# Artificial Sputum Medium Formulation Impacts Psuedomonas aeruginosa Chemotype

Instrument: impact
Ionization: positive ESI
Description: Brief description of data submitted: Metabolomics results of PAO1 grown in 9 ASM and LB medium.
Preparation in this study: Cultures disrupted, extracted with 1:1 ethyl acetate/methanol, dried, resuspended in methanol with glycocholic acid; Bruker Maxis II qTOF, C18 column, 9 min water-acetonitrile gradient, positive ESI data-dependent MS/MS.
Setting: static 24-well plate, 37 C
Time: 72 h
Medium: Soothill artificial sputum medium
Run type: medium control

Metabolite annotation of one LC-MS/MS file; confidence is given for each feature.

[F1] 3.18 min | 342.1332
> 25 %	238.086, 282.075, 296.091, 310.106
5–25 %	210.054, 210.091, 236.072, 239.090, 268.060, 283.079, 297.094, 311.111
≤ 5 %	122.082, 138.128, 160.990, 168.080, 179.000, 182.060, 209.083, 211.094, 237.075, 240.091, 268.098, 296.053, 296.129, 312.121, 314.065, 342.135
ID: Ion formula C19H20NO5+; adduct and structure open. Estimated probability 0.98.
Peaks: m/z 210.054 C13H8NO2+; m/z 210.091 C14H12NO+; m/z 236.072 C15H10NO2+; m/z 238.086 C15H12NO2+; m/z 268.060 C15H10NO4+; m/z 268.098 C16H14NO3+; m/z 282.075 C16H12NO4+; m/z 296.091 C17H14NO4+; m/z 310.106 C18H16NO4+; m/z 342.135 C19H20NO5+ (precursor)

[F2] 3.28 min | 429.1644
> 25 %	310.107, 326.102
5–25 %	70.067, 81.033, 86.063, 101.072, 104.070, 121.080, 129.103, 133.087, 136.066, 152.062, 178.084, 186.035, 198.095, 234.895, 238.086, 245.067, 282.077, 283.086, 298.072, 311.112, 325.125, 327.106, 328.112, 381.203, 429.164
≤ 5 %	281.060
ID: No confident match or formula.

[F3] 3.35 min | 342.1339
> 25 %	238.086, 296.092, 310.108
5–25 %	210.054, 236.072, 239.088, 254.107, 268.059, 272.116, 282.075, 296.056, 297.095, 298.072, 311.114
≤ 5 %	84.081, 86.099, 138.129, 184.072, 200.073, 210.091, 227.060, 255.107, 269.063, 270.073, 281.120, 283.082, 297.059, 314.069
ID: Ion formula C19H20NO5+; adduct and structure open. Estimated probability 0.98.
Peaks: m/z 210.054 C13H8NO2+; m/z 236.072 C15H10NO2+; m/z 238.086 C15H12NO2+; m/z 268.059 C15H10NO4+; m/z 282.075 C16H12NO4+; m/z 296.092 C17H14NO4+; m/z 298.072 C16H12NO5+; m/z 310.108 C18H16NO4+

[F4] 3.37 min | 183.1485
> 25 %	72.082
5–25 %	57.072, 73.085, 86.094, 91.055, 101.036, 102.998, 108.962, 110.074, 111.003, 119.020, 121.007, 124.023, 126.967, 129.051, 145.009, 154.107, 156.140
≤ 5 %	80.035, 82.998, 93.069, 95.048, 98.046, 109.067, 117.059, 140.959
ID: Ion C10H19N2O+, likely [M+H]+ of C10H18N2O; structure open. Estimated probability 0.92.
Peaks: m/z 72.082 C4H10N+; m/z 93.069 C7H9+

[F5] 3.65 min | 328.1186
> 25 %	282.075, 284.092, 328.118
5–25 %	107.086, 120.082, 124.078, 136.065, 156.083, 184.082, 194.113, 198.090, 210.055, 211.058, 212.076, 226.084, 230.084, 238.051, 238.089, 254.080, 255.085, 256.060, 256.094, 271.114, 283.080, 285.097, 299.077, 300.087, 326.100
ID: Ion formula C18H18NO5+; adduct and structure open. Estimated probability 0.94.
Peaks: m/z 107.086 C8H11+; m/z 120.082 C8H10N+; m/z 210.055 C13H8NO2+; m/z 226.084 C11H14O5+•; m/z 238.051 C14H8NO3+; m/z 254.080 C15H12NO3+; m/z 256.060 C14H10NO4+; m/z 282.075 C16H12NO4+; m/z 284.092 C16H14NO4+; m/z 300.087 C16H14NO5+; m/z 328.118 C18H18NO5+ (precursor)

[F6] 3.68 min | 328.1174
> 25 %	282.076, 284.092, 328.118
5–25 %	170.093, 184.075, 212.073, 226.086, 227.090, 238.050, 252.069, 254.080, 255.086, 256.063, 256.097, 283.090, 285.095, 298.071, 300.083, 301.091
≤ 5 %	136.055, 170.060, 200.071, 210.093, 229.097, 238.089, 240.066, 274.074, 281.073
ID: Ion formula C18H18NO5+; adduct and structure open. Estimated probability 0.94.
Peaks: m/z 170.060 C11H8NO+; m/z 200.071 C12H10NO2+; m/z 226.086 C14H12NO2+; m/z 238.050 C14H8NO3+; m/z 240.066 C14H10NO3+; m/z 254.080 C15H12NO3+; m/z 256.097 C15H14NO3+; m/z 282.076 C16H12NO4+; m/z 284.092 C16H14NO4+; m/z 298.071 C16H12NO5+; m/z 328.118 C18H18NO5+ (precursor)

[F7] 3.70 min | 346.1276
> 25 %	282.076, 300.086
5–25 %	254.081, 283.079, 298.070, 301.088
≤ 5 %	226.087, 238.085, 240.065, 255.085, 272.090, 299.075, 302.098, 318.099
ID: Ion C18H20NO6+, likely [M+H]+ of C18H19NO6; structure open. Estimated probability 0.86.
Peaks: m/z 254.081 C15H12NO3+; m/z 282.076 C16H12NO4+; m/z 298.070 C16H12NO5+; m/z 300.086 C16H14NO5+

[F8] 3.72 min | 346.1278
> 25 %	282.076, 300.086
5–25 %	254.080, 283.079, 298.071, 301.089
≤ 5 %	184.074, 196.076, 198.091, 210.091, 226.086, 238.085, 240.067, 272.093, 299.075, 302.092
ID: Ion C18H20NO6+, likely [M+H]+ of C18H19NO6; structure open. Estimated probability 0.86.
Peaks: m/z 254.080 C15H12NO3+; m/z 282.076 C16H12NO4+; m/z 298.071 C16H12NO5+; m/z 300.086 C16H14NO5+

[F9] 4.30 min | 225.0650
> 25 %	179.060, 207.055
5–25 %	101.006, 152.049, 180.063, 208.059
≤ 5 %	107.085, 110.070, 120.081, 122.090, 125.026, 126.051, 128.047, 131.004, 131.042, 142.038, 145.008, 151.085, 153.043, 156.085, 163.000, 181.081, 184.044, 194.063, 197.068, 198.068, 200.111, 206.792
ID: Neutral formula C13H8N2O2 ([M+H]+); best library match phenazine-1-carboxylic acid, SMILES O=C(O)c1cccc2nc3ccccc3nc12.
Peaks: m/z 152.049 C11H6N+; m/z 179.060 C12H7N2+; m/z 207.055 C13H7N2O+

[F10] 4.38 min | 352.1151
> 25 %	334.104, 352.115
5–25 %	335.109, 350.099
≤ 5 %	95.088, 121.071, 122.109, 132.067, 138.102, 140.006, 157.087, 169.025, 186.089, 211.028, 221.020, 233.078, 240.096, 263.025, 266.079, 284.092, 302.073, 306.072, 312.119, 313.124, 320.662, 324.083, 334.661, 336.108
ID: Ion formula C18H19NNaO5+; adduct and structure open. Estimated probability 0.96.
Peaks: m/z 284.092 C16H14NO4+; m/z 306.072 C16H13NNaO4+; m/z 324.083 C16H15NNaO5+; m/z 334.104 C18H17NNaO4+; m/z 352.115 C18H19NNaO5+ (precursor)

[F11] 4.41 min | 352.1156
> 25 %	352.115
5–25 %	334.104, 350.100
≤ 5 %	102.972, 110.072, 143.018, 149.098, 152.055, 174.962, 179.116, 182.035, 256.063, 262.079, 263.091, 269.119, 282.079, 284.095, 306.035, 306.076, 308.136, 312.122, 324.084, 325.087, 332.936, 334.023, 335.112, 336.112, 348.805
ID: Ion formula C18H19NNaO5+; adduct and structure open. Estimated probability 0.96.
Peaks: m/z 324.084 C16H15NNaO5+; m/z 334.104 C18H17NNaO4+; m/z 335.112 C18H18NNaO4+•; m/z 352.115 C18H19NNaO5+ (precursor)

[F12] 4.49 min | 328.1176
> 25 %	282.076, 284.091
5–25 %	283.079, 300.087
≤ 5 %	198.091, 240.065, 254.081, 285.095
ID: Ion C18H18NO5+, likely [M+H]+ of C18H17NO5; structure open. Estimated probability 0.73.
Peaks: m/z 282.076 C16H12NO4+; m/z 284.091 C16H14NO4+; m/z 300.087 C16H14NO5+

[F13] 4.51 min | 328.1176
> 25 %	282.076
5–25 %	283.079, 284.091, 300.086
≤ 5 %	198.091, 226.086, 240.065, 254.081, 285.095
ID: Ion C18H18NO5+, likely [M+H]+ of C18H17NO5; structure open. Estimated probability 0.73.
Peaks: m/z 282.076 C16H12NO4+; m/z 284.091 C16H14NO4+; m/z 300.086 C16H14NO5+

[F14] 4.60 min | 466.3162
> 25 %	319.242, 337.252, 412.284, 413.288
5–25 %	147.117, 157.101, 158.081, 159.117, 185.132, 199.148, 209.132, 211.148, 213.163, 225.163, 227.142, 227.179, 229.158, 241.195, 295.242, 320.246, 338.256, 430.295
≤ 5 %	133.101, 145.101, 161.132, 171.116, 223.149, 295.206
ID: Neutral formula C26H43NO6 ([M+H]+); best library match glycocholic acid, SMILES CC(CCC(=O)NCC(=O)O)C1CCC2C3C(O)CC4CC(O)CCC4(C)C3CC(O)C12C.
Peaks: m/z 133.101 C10H13+; m/z 145.101 C11H13+; m/z 147.117 C11H15+; m/z 157.101 C12H13+; m/z 158.081 C7H12NO3+ (*C(C)CCC(=O)NCC(=O)O); m/z 159.117 C12H15+; m/z 161.132 C12H17+; m/z 171.116 C13H15+; m/z 185.132 C14H17+; m/z 199.148 C15H19+; m/z 209.132 C16H17+; m/z 211.148 C16H19+; m/z 213.163 C16H21+; m/z 223.149 C17H19+; m/z 225.163 C17H21+; m/z 227.142 C16H19O+; m/z 227.179 C17H23+; m/z 241.195 C18H25+; m/z 319.242 C24H31+; m/z 337.252 C24H33O+; m/z 412.284 C26H38NO3+; m/z 430.295 C26H40NO4+

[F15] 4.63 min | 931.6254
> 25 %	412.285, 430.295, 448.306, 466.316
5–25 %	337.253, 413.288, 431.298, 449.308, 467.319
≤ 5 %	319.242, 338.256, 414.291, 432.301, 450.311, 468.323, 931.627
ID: Ion formula C52H87N2O12+; adduct and structure open. Class: Steroids and steroid derivatives. Estimated probability 1.00.
Peaks: m/z 337.253 C24H33O+; m/z 412.285 C26H38NO3+; m/z 430.295 C26H40NO4+; m/z 448.306 C26H42NO5+; m/z 466.316 C26H44NO6+; m/z 931.627 C52H87N2O12+ (precursor)
Structure candidates for C26H43NO6 [2M+H]+, most likely first: 30% glycocholic acid, CC(CCC(=O)NCC(=O)O)C1CCC2C3C(O)CC4CC(O)CCC4(C)C3CC(O)C12C; 70% none of these

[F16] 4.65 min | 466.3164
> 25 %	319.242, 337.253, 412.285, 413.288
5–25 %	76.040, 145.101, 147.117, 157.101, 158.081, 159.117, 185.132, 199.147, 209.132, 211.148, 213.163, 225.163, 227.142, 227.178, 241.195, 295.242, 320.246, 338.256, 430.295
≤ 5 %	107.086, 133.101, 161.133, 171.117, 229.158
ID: glycocholic acid, C26H43NO6, [M+H]+, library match (level 2). SMILES CC(CCC(=O)NCC(=O)O)C1CCC2C3C(O)CC4CC(O)CCC4(C)C3CC(O)C12C.
Peaks: m/z 76.040 C2H6NO2+; m/z 107.086 C8H11+; m/z 133.101 C10H13+; m/z 145.101 C11H13+; m/z 147.117 C11H15+; m/z 157.101 C12H13+; m/z 158.081 C7H12NO3+ (*C(C)CCC(=O)NCC(=O)O); m/z 159.117 C12H15+; m/z 161.133 C12H17+; m/z 171.117 C13H15+; m/z 185.132 C14H17+; m/z 199.147 C15H19+; m/z 209.132 C16H17+; m/z 211.148 C16H19+; m/z 213.163 C16H21+; m/z 225.163 C17H21+; m/z 227.142 C16H19O+; m/z 227.178 C17H23+; m/z 241.195 C18H25+; m/z 319.242 C24H31+; m/z 337.253 C24H33O+; m/z 412.285 C26H38NO3+; m/z 430.295 C26H40NO4+

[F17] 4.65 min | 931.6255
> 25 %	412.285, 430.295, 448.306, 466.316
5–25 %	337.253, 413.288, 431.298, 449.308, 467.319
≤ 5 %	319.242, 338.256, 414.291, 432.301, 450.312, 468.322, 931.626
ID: Ion formula C52H87N2O12+; adduct and structure open. Estimated probability 1.00.
Peaks: m/z 337.253 C24H33O+; m/z 412.285 C26H38NO3+; m/z 430.295 C26H40NO4+; m/z 448.306 C26H42NO5+; m/z 466.316 C26H44NO6+; m/z 931.626 C52H87N2O12+ (precursor)
Structure candidates for C26H43NO6 [2M+H]+, most likely first: 30% glycocholic acid, CC(CCC(=O)NCC(=O)O)C1CCC2C3C(O)CC4CC(O)CCC4(C)C3CC(O)C12C; 70% none of these

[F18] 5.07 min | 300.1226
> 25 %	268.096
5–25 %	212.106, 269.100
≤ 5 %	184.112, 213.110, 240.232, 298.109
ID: Ion C17H18NO4+, likely [M+H]+ of C17H17NO4; structure open. Estimated probability 1.00.
Peaks: m/z 184.112 C13H14N+; m/z 212.106 C14H14NO+; m/z 268.096 C16H14NO3+
Structure candidates for C17H17NO4 [M+H]+, most likely first: 20% COC(=O)c1cc2cc3c4c(c2oc1=O)CCCN4CCC3 (in silico); 80% none of these

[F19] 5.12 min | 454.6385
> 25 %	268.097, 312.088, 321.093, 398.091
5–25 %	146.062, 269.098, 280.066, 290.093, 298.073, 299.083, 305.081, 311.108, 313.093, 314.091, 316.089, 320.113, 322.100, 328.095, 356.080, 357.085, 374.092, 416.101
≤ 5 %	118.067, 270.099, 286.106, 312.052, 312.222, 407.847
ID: No annotation.

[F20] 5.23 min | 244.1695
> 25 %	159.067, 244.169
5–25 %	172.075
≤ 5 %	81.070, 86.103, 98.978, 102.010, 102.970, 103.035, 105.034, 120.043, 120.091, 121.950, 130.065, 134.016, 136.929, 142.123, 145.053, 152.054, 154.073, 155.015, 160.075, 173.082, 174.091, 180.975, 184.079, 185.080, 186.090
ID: [M+H]+ of C16H21NO: HHQ, CCCCCCCc1cc(=O)c2ccccc2[nH]1. Estimated probability 0.97.
Peaks: m/z 159.067 C10H9NO+•; m/z 160.075 C10H10NO+ (*Cc1cc(=O)c2ccccc2[nH]1); m/z 172.075 C11H10NO+ (*CCc1cc(=O)c2ccccc2[nH]1); m/z 244.169 C16H22NO+ (precursor)
Structure candidates for C16H21NO [M+H]+, most likely first: 97% HHQ, CCCCCCCc1cc(=O)c2ccccc2[nH]1; 3% none of these

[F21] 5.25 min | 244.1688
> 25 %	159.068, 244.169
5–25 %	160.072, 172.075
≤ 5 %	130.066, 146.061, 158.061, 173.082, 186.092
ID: [M+H]+ of C16H21NO: HHQ, CCCCCCCc1cc(=O)c2ccccc2[nH]1. Estimated probability 1.00.
Peaks: m/z 159.068 C10H9NO+•; m/z 172.075 C11H10NO+ (*CCc1cc(=O)c2ccccc2[nH]1); m/z 244.169 C16H22NO+ (precursor)
Structure candidates for C16H21NO [M+H]+, most likely first: 100% HHQ, CCCCCCCc1cc(=O)c2ccccc2[nH]1; 0% none of these

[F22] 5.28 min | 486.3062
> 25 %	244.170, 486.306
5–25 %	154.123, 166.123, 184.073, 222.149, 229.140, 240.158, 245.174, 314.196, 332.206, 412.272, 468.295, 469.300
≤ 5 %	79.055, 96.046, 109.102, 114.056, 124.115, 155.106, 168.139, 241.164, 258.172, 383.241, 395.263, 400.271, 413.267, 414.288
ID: Formula C25H43NO8 ([M+H]+), rings plus double bonds: 5. No structure assigned.
Peaks: m/z 79.055 C6H7+; m/z 109.102 C8H13+; m/z 154.123 C9H16NO+; m/z 155.106 C9H15O2+; m/z 166.123 C10H16NO+; m/z 168.139 C10H18NO+; m/z 222.149 C13H20NO2+; m/z 240.158 C13H22NO3+; m/z 244.170 C16H22NO+; m/z 258.172 C13H24NO4+; m/z 314.196 C16H28NO5+; m/z 332.206 C16H30NO6+; m/z 383.241 C21H35O6+; m/z 395.263 C19H39O8+; m/z 400.271 C21H38NO6+; m/z 412.272 C22H38NO6+; m/z 468.295 C25H42NO7+; m/z 486.306 C25H44NO8+ (precursor)
